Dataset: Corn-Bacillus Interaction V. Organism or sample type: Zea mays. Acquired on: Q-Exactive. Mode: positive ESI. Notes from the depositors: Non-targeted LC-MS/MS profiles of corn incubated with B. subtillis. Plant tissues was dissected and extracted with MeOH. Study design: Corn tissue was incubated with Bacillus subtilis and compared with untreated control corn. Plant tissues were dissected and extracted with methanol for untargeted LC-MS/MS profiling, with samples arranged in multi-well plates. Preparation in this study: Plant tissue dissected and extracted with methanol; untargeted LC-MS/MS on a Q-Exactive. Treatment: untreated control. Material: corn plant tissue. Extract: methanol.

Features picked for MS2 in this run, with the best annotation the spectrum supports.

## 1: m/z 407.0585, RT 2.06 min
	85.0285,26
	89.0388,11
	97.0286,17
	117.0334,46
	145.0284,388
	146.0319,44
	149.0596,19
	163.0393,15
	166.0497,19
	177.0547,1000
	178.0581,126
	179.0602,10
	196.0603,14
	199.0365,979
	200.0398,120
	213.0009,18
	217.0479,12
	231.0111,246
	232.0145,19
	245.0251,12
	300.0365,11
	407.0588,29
C16H16NaO11+; most likely C16H16O11 as [M+Na]+. No structure assigned.
Possible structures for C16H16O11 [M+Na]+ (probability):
  2-Feruloylhydroxycitric acid, COc1cc(C=CC(=O)OC(C(=O)O)C(O)(CC(=O)O)C(=O)O)ccc1O, p=45%
  something else, p=55%
Peak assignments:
  407.0588 = C16H16NaO11+ precursor
  231.0111 = C6H8NaO8+
  199.0365 = C10H8NaO3+
  177.0547 = C10H9O3+
  145.0284 = C9H5O2+
  117.0334 = C8H5O+

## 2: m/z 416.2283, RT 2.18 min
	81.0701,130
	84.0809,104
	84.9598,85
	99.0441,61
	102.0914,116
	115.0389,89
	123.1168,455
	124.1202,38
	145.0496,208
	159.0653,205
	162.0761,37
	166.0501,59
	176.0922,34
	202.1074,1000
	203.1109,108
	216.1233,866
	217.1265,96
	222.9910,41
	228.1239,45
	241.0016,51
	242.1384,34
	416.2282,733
C20H34NO8+; most likely C20H33NO8 as [M+H]+. No structure assigned.
Peak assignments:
  416.2282 = C20H34NO8+ precursor
  228.1239 = C11H18NO4+
  216.1233 = C10H18NO4+
  202.1074 = C9H16NO4+
  166.0501 = C8H8NO3+
  159.0653 = C7H11O4+
  145.0496 = C6H9O4+
  123.1168 = C9H15+
  115.0389 = C5H7O3+
  102.0914 = C5H12NO+
  99.0441 = C5H7O2+
  84.0809 = C5H10N+
  81.0701 = C6H9+

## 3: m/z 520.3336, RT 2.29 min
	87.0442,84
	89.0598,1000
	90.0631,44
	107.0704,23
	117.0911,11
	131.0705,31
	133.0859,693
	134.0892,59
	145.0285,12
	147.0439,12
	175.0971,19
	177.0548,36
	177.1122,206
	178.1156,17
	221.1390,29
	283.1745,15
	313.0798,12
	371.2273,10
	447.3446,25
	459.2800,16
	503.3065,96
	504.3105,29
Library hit: undecaethylene glycol; C22H46O12; [M+NH4]+; OCCOCCOCCOCCOCCOCCOCCOCCOCCOCCOCCO.
Peak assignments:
  503.3065 = C22H47O12+ (loss of NH3)
  221.1390 = C10H21O5+ from *CCOCCOCCOCCOCCO
  177.1122 = C8H17O4+ from *CCOCCOCCOCCO
  175.0971 = C8H15O4+
  133.0859 = C6H13O3+ from *CCOCCOCCO
  131.0705 = C6H11O3+
  89.0598 = C4H9O2+ from *CCOCCO
  87.0442 = C4H7O2+

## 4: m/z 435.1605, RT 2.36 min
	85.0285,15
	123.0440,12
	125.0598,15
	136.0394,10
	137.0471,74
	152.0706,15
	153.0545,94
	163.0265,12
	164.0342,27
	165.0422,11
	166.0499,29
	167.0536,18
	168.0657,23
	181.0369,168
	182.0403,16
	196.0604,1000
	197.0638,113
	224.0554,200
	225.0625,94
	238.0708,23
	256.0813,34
C17H27N2O11+; most likely C17H23NO11 as [M+NH4]+. No structure assigned.
Possible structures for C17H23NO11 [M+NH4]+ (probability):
  HDM2BOA-glucoside, COc1ccc2c(c1OC)OC(OC1OC(CO)C(O)C(O)C1O)C(=O)N2OC, p=48%
  something else, p=52%
Peak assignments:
  224.0554 = C10H10NO5+
  196.0604 = C9H10NO4+
  181.0369 = C8H7NO4+•
  153.0545 = C8H9O3+

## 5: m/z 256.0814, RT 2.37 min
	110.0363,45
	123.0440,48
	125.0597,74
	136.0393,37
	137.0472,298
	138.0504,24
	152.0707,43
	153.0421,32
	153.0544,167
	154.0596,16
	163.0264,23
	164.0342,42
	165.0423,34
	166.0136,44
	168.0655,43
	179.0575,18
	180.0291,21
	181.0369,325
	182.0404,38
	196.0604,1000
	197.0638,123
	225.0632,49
C11H14NO6+; most likely C11H13NO6 as [M+H]+. No structure assigned.
Peak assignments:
  196.0604 = C9H10NO4+ (loss of C2H4O2)
  181.0369 = C8H7NO4+•
  168.0655 = C8H10NO3+ (loss of C3H4O3)
  166.0136 = C7H4NO4+ (loss of C4H10O2)
  164.0342 = C8H6NO3+ (loss of C3H8O3)
  153.0544 = C8H9O3+
  152.0707 = C8H10NO2+
  137.0472 = C7H7NO2+•
  125.0597 = C7H9O2+
  123.0440 = C7H7O2+

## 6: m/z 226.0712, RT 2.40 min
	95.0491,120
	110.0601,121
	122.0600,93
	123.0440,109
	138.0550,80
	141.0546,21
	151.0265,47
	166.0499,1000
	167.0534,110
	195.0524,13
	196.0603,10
The ion is C10H12NO5+.
Peak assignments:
  166.0499 = C8H8NO3+ (loss of C2H4O2)
  138.0550 = C7H8NO2+ (loss of C3H4O3)
  123.0440 = C7H7O2+
  122.0600 = C7H8NO+
  110.0601 = C6H8NO+
  95.0491 = C6H7O+

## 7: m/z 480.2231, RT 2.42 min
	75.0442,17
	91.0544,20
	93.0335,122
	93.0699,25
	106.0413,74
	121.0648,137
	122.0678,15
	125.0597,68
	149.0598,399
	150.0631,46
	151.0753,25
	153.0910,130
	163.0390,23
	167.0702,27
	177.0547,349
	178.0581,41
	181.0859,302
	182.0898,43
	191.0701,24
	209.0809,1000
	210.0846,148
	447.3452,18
C24H34NO9+; most likely C24H30O9 as [M+NH4]+. No structure assigned.
Peak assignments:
  209.0809 = C11H13O4+
  181.0859 = C10H13O3+
  177.0547 = C10H9O3+
  153.0910 = C9H13O2+
  149.0598 = C9H9O2+
  125.0597 = C7H9O2+
  121.0648 = C8H9O+
  93.0335 = C6H5O+

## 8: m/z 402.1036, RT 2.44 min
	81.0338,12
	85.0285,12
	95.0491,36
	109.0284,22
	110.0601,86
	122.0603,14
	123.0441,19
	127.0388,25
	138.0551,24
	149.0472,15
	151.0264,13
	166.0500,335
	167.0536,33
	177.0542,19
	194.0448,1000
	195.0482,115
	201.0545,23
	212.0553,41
C16H20NO11+; most likely C16H19NO11 as [M+H]+. No structure assigned.
Peak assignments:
  212.0553 = C9H10NO5+
  194.0448 = C9H8NO4+
  166.0500 = C8H8NO3+
  110.0601 = C6H8NO+

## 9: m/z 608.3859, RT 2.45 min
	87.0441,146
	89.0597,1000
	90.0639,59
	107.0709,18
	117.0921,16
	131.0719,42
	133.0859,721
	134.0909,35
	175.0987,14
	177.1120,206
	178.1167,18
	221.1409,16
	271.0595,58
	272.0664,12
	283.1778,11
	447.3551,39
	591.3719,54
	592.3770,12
C26H54O14, [M+NH4]+: HO-PEG13-OH or an isomer (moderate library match). OCCOCCOCCOCCOCCOCCOCCOCCOCCOCCOCCOCCOCCO.
Peak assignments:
  177.1120 = C8H17O4+
  133.0859 = C6H13O3+
  117.0921 = C6H13O2+
  89.0597 = C4H9O2+
  87.0441 = C4H7O2+

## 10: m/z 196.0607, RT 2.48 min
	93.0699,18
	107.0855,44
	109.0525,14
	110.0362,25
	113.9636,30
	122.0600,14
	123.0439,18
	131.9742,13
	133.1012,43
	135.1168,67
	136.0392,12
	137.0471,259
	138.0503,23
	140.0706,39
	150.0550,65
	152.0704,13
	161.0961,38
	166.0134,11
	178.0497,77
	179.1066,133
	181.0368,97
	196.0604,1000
C9H10NO4+; most likely C9H9NO4 as [M+H]+. No structure assigned.
Possible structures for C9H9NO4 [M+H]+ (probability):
  5,6-dimethoxy-1H-2,1-benzoxazol-3-one, COc1cc2[nH]oc(=O)c2cc1OC, p=8%
  5,6-dimethoxy-3H-1,3-benzoxazol-2-one, COc1cc2[nH]c(=O)oc2cc1OC, p=6%
  2-Hydroxy-6,7-dimethoxybenzoxazole, COc1ccc2[nH]c(=O)oc2c1OC, p=6%
  something else, p=80%
Peak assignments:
  196.0604 = C9H10NO4+ precursor
  181.0368 = C8H7NO4+•
  178.0497 = C9H8NO3+ (loss of H2O)
  166.0134 = C7H4NO4+ (loss of C2H6)
  152.0704 = C8H10NO2+ (loss of CO2)
  150.0550 = C8H8NO2+ (loss of CH2O2)
  140.0706 = C7H10NO2+ (loss of C2O2)
  137.0471 = C7H7NO2+•
  136.0392 = C7H6NO2+ (loss of C2H4O2)
  123.0439 = C7H7O2+ (loss of C2H3NO2)
  122.0600 = C7H8NO+ (loss of C2H2O3)
  93.0699 = C7H9+

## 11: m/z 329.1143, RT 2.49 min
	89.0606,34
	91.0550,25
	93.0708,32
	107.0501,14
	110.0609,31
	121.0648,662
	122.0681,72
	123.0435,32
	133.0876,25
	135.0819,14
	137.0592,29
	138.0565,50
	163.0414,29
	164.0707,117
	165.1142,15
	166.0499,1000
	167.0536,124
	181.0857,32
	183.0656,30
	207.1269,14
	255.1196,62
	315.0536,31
Unassigned.

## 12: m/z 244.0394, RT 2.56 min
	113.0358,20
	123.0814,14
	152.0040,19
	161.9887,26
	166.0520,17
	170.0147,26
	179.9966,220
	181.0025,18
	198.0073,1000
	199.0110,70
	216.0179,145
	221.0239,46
Unassigned.

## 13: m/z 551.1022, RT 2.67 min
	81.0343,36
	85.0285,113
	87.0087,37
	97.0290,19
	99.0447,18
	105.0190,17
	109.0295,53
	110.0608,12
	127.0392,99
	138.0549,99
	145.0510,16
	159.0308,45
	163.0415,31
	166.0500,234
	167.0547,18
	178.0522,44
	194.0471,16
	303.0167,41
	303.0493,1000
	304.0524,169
C24H23O15+; most likely C24H22O15 as [M+H]+. No structure assigned. Class: Flavonoids.
Peak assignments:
  303.0493 = C15H11O7+
  127.0392 = C6H7O3+
  109.0295 = C6H5O2+
  85.0285 = C4H5O2+

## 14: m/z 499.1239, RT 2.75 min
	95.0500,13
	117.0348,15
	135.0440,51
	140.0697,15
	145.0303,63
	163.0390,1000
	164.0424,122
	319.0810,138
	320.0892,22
Putatively Isochlorogenic acid A (C25H24O12, [M+H-H2O]+): O=C(C=Cc1ccc(O)c(O)c1)OC1CC(O)(C(=O)O)CC(OC(=O)C=Cc2ccc(O)c(O)c2)C1O Could also be Cynarin (O=C(C=Cc1ccc(O)c(O)c1)OC1CC(OC(=O)C=Cc2ccc(O)c(O)c2)(C(=O)O)CC(O)C1O). Class: Organic oxygen compounds / Organooxygen compounds.
Peak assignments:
  319.0810 = C16H15O7+
  163.0390 = C9H7O3+
  135.0440 = C8H7O2+
  95.0500 = C6H7O+

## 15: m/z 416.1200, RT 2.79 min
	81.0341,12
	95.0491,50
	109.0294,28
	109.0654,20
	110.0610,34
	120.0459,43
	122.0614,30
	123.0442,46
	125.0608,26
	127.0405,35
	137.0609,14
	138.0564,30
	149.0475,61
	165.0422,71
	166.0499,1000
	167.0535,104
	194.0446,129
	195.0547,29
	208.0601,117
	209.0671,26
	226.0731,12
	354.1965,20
C17H22NO11+; most likely C17H21NO11 as [M+H]+. No structure assigned.
Peak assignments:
  208.0601 = C10H10NO4+
  194.0446 = C9H8NO4+
  166.0499 = C8H8NO3+
  123.0442 = C7H7O2+
  95.0491 = C6H7O+

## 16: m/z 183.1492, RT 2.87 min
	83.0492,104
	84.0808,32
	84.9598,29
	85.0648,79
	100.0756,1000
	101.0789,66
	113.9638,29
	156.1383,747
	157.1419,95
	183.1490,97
C10H19N2O+; most likely C10H18N2O as [M+H]+. No structure assigned.
Peak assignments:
  183.1490 = C10H19N2O+ precursor
  156.1383 = C9H18NO+ (loss of HCN)
  100.0756 = C5H10NO+ (loss of C5H9N)
  85.0648 = C5H9O+ (loss of C5H10N2)
  83.0492 = C5H7O+

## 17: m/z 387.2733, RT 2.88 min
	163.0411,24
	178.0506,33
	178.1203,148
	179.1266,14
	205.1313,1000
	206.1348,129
The ion is C20H36N4NaO2+.
Peak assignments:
  205.1313 = C10H18N2NaO+
  178.1203 = C9H17NNaO+

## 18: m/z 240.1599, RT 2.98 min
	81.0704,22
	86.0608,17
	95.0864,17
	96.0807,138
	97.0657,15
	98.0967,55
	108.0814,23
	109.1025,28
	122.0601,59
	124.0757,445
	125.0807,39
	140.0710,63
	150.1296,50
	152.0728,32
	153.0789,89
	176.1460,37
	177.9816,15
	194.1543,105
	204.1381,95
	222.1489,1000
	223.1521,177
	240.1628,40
C13H22NO3+; most likely C13H21NO3 as [M+H]+. No structure assigned.
Peak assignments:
  222.1489 = C13H20NO2+ (loss of H2O)
  204.1381 = C13H18NO+ (loss of 2 H2O)
  194.1543 = C12H20NO+ (loss of CH2O2)
  140.0710 = C7H10NO2+
  124.0757 = C7H10NO+
  122.0601 = C7H8NO+
  98.0967 = C6H12N+
  96.0807 = C6H10N+

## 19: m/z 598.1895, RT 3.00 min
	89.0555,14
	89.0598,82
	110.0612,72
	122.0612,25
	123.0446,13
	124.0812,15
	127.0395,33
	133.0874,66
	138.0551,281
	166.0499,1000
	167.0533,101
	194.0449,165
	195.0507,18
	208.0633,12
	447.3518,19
No confident match or formula.

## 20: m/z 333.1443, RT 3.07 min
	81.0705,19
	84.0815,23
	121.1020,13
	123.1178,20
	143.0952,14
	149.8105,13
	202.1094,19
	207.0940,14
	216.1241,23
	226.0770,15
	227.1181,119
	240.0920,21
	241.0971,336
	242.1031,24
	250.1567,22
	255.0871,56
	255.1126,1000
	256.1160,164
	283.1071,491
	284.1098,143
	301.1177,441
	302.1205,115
C17H21N2O5+; most likely C17H20N2O5 as [M+H]+. No structure assigned.
Peak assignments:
  301.1177 = C16H17N2O4+ (loss of CH4O)
  283.1071 = C16H15N2O3+ (loss of CH6O2)
  255.1126 = C15H15N2O2+ (loss of C2H6O3)
  241.0971 = C14H13N2O2+ (loss of C3H8O3)
  227.1181 = C14H15N2O+

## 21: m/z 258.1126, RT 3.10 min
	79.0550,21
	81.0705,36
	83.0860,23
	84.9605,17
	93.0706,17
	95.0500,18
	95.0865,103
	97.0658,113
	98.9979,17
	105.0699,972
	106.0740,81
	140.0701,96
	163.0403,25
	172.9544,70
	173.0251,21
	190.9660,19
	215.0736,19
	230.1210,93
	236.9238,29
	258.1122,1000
Ion formula probably C15H16NO3+.
Peak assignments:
  258.1122 = C15H16NO3+ precursor
  140.0701 = C7H10NO2+
  105.0699 = C8H9+
  97.0658 = C6H9O+
  95.0865 = C7H11+

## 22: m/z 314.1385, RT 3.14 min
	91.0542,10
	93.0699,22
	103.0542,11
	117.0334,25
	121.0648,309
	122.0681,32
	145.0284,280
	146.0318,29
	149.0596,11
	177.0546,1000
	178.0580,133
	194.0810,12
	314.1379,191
C18H19NO4, seen as [M+H]+. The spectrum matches feruloyltyramine, COc1cc(C=CC(=O)NCCc2ccc(O)cc2)ccc1O (MSI level 2). Class: Phenols.
Peak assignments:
  314.1379 = C18H20NO4+ precursor
  194.0810 = C10H12NO3+ from *NC(=O)C=Cc1ccc(O)c(OC)c1
  177.0546 = C10H9O3+ feruloyl acylium
  145.0284 = C9H5O2+
  121.0648 = C8H9O+ from *CCc1ccc(O)cc1
  117.0334 = C8H5O+
  93.0699 = C7H9+

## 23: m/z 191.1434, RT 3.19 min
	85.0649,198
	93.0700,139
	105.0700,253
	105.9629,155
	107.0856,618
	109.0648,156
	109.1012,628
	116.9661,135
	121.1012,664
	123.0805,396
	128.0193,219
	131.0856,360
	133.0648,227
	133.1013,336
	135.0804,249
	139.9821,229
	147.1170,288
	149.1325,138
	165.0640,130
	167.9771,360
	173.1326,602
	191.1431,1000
The ion is C13H19O+.
Possible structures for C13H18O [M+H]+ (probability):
  4-(2,6,6-trimethylcyclohex-2-en-1-ylidene)but-3-en-2-one, CC(=O)C=C=C1C(C)=CCCC1(C)C, p=32%
  4-[(E)-but-2-enylidene]-3,5,5-trimethylcyclohex-2-en-1-one, CC=CC=C1C(C)=CC(=O)CC1(C)C, p=7%
  something else, p=61%
Peak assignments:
  191.1431 = C13H19O+ precursor
  173.1326 = C13H17+ (loss of H2O)
  149.1325 = C11H17+ (loss of C2H2O)
  147.1170 = C11H15+ (loss of C2H4O)
  135.0804 = C9H11O+ (loss of C4H8)
  133.1013 = C10H13+ (loss of C3H6O)
  133.0648 = C9H9O+ (loss of C4H10)
  131.0856 = C10H11+ (loss of C3H8O)
  123.0805 = C8H11O+ (loss of C5H8)
  121.1012 = C9H13+ (loss of C4H6O)
  109.1012 = C8H13+ (loss of C5H6O)
  109.0648 = C7H9O+ (loss of C6H10)
  107.0856 = C8H11+ (loss of C5H8O)
  105.0700 = C8H9+ (loss of C5H10O)
  93.0700 = C7H9+ (loss of C6H10O)
  85.0649 = C5H9O+

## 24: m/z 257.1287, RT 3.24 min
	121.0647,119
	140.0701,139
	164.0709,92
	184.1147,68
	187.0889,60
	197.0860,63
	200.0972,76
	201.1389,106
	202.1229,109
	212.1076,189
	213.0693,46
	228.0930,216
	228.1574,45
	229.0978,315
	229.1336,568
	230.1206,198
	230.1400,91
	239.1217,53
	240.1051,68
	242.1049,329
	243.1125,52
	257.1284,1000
The ion is C15H17N2O2+.
Peak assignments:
  257.1284 = C15H17N2O2+ precursor
  243.1125 = C14H15N2O2+ (loss of CH2)
  242.1049 = C14H14N2O2+•
  229.1336 = C14H17N2O+ (loss of CO)
  229.0978 = C13H13N2O2+ (loss of C2H4)
  212.1076 = C14H14NO+ (loss of CH3NO)
  202.1229 = C13H16NO+ (loss of C2HNO)
  201.1389 = C13H17N2+ (loss of C2O2)
  164.0709 = C9H10NO2+ (loss of C6H7N)
  140.0701 = C7H10NO2+
  121.0647 = C8H9O+

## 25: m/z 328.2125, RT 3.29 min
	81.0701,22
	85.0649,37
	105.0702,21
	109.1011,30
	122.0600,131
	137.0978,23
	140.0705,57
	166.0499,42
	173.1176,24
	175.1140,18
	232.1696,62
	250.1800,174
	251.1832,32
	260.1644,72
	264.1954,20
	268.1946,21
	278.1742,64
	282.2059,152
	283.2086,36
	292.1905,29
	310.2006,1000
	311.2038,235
The ion is C17H30NO5+.
Peak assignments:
  310.2006 = C17H28NO4+ (loss of H2O)
  282.2059 = C16H28NO3+ (loss of CH2O2)
  278.1742 = C16H24NO3+ (loss of CH6O2)
  260.1644 = C16H22NO2+ (loss of CH8O3)
  250.1800 = C15H24NO2+ (loss of C2H6O3)
  232.1696 = C15H22NO+ (loss of C2H8O4)
  166.0499 = C8H8NO3+
  140.0705 = C7H10NO2+
  122.0600 = C7H8NO+
